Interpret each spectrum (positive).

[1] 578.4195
82.0010 3
86.0965 22 C5H12N+
104.1072 76 C5H14NO+
114.0097 3
125.0006 14 C2H6O4P+
166.1183 3
184.0737 100 C5H15NO4P+
308.3422 4
359.9766 3
417.3979 3
520.7043 4
578.4235 14 precursor
Identity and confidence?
Fragments are those of a lysophosphatidylcholine. Mass fits LPC 22:1, C30H60NO7P, as [M+H]+. Retention time: 7.5 min.

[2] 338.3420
55.0547 18 C4H7+
57.0704 40 C4H9+
67.0546 15 C5H7+
69.0703 63 C5H9+
71.0859 30 C5H11+
72.0813 4
79.0545 5 C6H7+
81.0703 46 C6H9+
83.0857 61 C6H11+
85.1015 15 C6H13+
86.0604 6 C4H8NO+
93.0700 14 C7H9+
95.0857 37 C7H11+
97.0650 13 C6H9O+
97.1012 60 C7H13+
100.0760 16 C5H10NO+
107.0859 14 C8H11+
109.1012 29 C8H13+
111.0806 16 C7H11O+
111.1171 30 C8H15+
114.0916 17 C6H12NO+
121.1014 27 C9H13+
123.1169 14 C9H15+
125.0961 7 C8H13O+
128.1071 6 C7H14NO+
135.1173 33 C10H15+
137.1329 7 C10H17+
139.1114 6 C9H15O+
149.1330 16 C11H17+
153.1278 7
163.1481 7 C12H19+
181.1581 4 C12H21O+
205.1945 4
303.3055 27 C22H39+ (loss of H2O + NH3)
321.3151 36 C22H41O+ (loss of NH3)
338.3421 100 precursor
Best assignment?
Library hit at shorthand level: FA 22:1 amide | C22H43NO | [M+H]+. Compound class: fatty acid amide. Retention time: 8.5 min.

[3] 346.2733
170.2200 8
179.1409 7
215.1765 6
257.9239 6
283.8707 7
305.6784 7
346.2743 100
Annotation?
Unassigned. Retention time: 7.7 min.

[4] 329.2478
67.0547 10 C5H7+
79.0544 6 C6H7+
81.0702 16 C6H9+
91.0544 8 C7H7+
93.0700 16 C7H9+
95.0856 12 C7H11+
105.0700 9 C8H9+
107.0857 13 C8H11+
109.1014 11 C8H13+
117.0700 7 C9H9+
119.0857 11 C9H11+
121.1014 15 C9H13+
123.1169 6 C9H15+
131.0857 12 C10H11+
133.1013 14 C10H13+
135.1169 10 C10H15+
145.1013 10 C11H13+
147.1171 11 C11H15+
149.1328 7 C11H17+
153.0911 4 C9H13O2+
159.1172 10 C12H15+
161.1327 13 C12H17+
163.1484 7 C12H19+
173.1328 11 C13H17+
175.1484 11 C13H19+
187.1483 8 C14H19+
189.1639 4 C14H21+
193.1225 5 C12H17O2+
201.1639 8 C15H21+
207.1381 5 C13H19O2+
215.1797 9 C16H23+
233.1547 4 C15H21O2+ (loss of C7H12)
269.2264 6 C20H29+ (loss of C2H4O2)
293.2266 7 C22H29+ (loss of 2 H2O)
311.2370 8 C22H31O+ (loss of H2O)
329.2479 100 precursor
Which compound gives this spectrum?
Ion formula C22H33O2+; adduct and structure open. Likely class: Fatty Acyls. Retention time: 7.6 min.

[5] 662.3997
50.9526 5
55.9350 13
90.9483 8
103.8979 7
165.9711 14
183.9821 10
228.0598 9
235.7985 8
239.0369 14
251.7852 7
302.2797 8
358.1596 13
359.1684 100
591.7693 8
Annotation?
Unknown. Retention time: 7.7 min.

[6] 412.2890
56.0500 20 C3H6N+
57.0704 14 C4H9+
61.0111 5 C2H5S+
67.0547 6 C5H7+
71.0861 10 C5H11+
75.0445 19 C3H7O2+
81.0702 10 C6H9+
83.0859 3
85.1015 10 C6H13+
95.0862 3
104.0530 55 C4H10NS+
113.0000 59
133.0322 31 C5H9O2S+
150.0586 100 C5H12NO2S+
364.2843 16 C22H38NO3+ (loss of CH4S)
What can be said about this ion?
C23H42NO3S+; most likely C23H41NO3S as [M+H]+. No structure assigned. Likely class: Carboxylic acids and derivatives. Retention time: 7.4 min.

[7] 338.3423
55.0548 40 C4H7+
57.0340 10 C3H5O+
57.0703 58 C4H9+
67.0547 49 C5H7+
69.0703 90 C5H9+
71.0860 32 C5H11+
81.0703 88 C6H9+
83.0858 94 C6H11+
85.1013 14 C6H13+
86.0602 10 C4H8NO+
93.0701 27 C7H9+
95.0857 70 C7H11+
97.0651 16 C6H9O+
97.1015 72 C7H13+
100.0760 13 C5H10NO+
107.0857 17 C8H11+
109.1016 54 C8H13+
111.0807 31 C7H11O+
111.1170 33 C8H15+
114.0913 28 C6H12NO+
121.1014 40 C9H13+
123.1169 15 C9H15+
125.1330 9 C9H17+
135.1172 31 C10H15+
149.1331 32 C11H17+
176.9862 9
189.0062 47
191.0014 42
203.0219 17
205.0172 11
225.0417 12
227.0383 14
241.0554 12
303.3064 14
321.3167 32
338.3428 100 precursor
Identity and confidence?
Tentative: FA 22:1 amide (C22H43NO, [M+H]+). (fatty acid amide). Retention time: 8.0 min.

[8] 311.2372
54.9952 5
67.0549 6 C5H7+
69.0704 10 C5H9+
71.0854 6 C5H11+
83.0857 10 C6H11+
95.0858 8 C7H11+
97.1012 7 C7H13+
109.1013 9 C8H13+
135.1168 8 C10H15+
159.0812 7 C11H11O+
173.0835 7
184.8898 12
220.7673 7
250.8630 7
293.2260 29 C22H29+ (loss of H2O)
311.2361 100 precursor
What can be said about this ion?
Ion formula C22H31O+; adduct and structure open. Retention time: 8.5 min.

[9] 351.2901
66.0048 5
69.0703 10 C5H9+
81.0702 8 C6H9+
95.0858 11 C7H11+
107.0858 6 C8H11+
121.1010 6 C9H13+
126.1037 6
149.1340 8
333.2793 11 C22H37O2+ (loss of H2O)
351.2901 100 precursor
What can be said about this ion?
Ion formula C22H39O3+; adduct and structure open. Retention time: 8.4 min.

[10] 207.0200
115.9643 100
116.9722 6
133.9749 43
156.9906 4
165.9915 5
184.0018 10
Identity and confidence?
Unknown. Retention time: 8.0 min.

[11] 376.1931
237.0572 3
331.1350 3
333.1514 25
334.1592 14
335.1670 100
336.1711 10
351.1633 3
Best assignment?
Not annotated. Retention time: 7.8 min.

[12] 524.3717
60.0813 5 C3H10N+
86.0966 17 C5H12N+
104.1071 70 C5H14NO+
125.0001 7 C2H6O4P+
184.0736 100 C5H15NO4P+
185.0771 3
506.3615 4 C26H53NO6P+ (loss of H2O)
524.3718 12 precursor
Identity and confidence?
LPC 18:0, C26H54NO7P, [M+H]+; lysophosphatidylcholine by its class-specific fragments. Retention time: 7.7 min.

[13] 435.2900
65.0330 6
77.9908 7
81.0702 15 C6H9+
89.0601 11
95.0856 15 C7H11+
109.1013 8 C8H13+
113.0000 99 CH6O4P+
133.0862 9
169.0266 100 C4H10O5P+
180.9835 7
235.7737 7
Identity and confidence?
C22H44O6P+; most likely C22H43O6P as [M+H]+. No structure assigned. Retention time: 7.7 min.
Ranked candidates for C22H43O6P [M+H]+: CCCCCCCCC=CCCCCCCC=COCC(O)COP(=O)(O)OC (in silico) (15%); something else (85%)

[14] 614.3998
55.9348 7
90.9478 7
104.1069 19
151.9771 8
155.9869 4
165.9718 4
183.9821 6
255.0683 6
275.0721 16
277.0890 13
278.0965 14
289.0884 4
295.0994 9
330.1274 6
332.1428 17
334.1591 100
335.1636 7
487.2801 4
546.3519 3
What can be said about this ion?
No annotation. Retention time: 7.8 min.

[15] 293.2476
67.0546 72 C5H7+
69.0701 8 C5H9+
81.0702 98 C6H9+
95.0858 100 C7H11+
107.0858 11 C8H11+
109.1013 51 C8H13+
121.1018 9 C9H13+
123.1170 46 C9H15+
137.1328 7 C10H17+
186.9045 7
194.8716 6
214.0935 6
293.2480 25 precursor
What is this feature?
Ion formula C19H33O2+; adduct and structure open. Likely class: Fatty Acyls. Retention time: 8.3 min.

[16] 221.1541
67.9032 3
67.9713 3
79.0543 4 C6H7+
81.0700 7 C6H9+
91.0544 4 C7H7+
93.0699 12 C7H9+
95.0858 3 C7H11+
107.0860 6 C8H11+
109.1012 4 C8H13+
119.0856 18 C9H11+
121.1014 12 C9H13+
133.1010 3 C10H13+ (loss of C4H8O2)
135.0811 3 C9H11O+ (loss of C5H10O)
161.1327 44 C12H17+ (loss of C2H4O2)
164.9331 3
175.1490 6 C13H19+ (loss of CH2O2)
185.1331 13 C14H17+ (loss of 2 H2O)
203.1434 26 C14H19O+ (loss of H2O)
221.1539 100 precursor
Which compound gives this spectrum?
C14H21O2+; most likely C14H20O2 as [M+H]+. No structure assigned. Retention time: 7.7 min.

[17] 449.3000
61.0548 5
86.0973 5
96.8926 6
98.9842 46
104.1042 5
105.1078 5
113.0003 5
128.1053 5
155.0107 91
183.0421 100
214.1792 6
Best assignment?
Unassigned. Retention time: 8.3 min.

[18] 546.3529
86.0967 19 C5H12N+
104.1072 100 C5H14NO+
146.9818 22 C2H5NaO4P+
341.3082 6
487.2810 58 C23H45NaO7P+ (loss of C3H9N)
546.3458 7
Identity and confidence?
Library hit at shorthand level: LPC 18:0 | C26H54NO7P | [M+Na]+. (lysophosphatidylcholine). Retention time: 8.4 min.

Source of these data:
Species: Mus musculus
Instrument: Q Exactive
Method: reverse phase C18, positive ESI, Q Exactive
Extract: methanol-water (1:1)
Title: ABX 3D Mouse Plates 1-16
Tags: 3DMouse
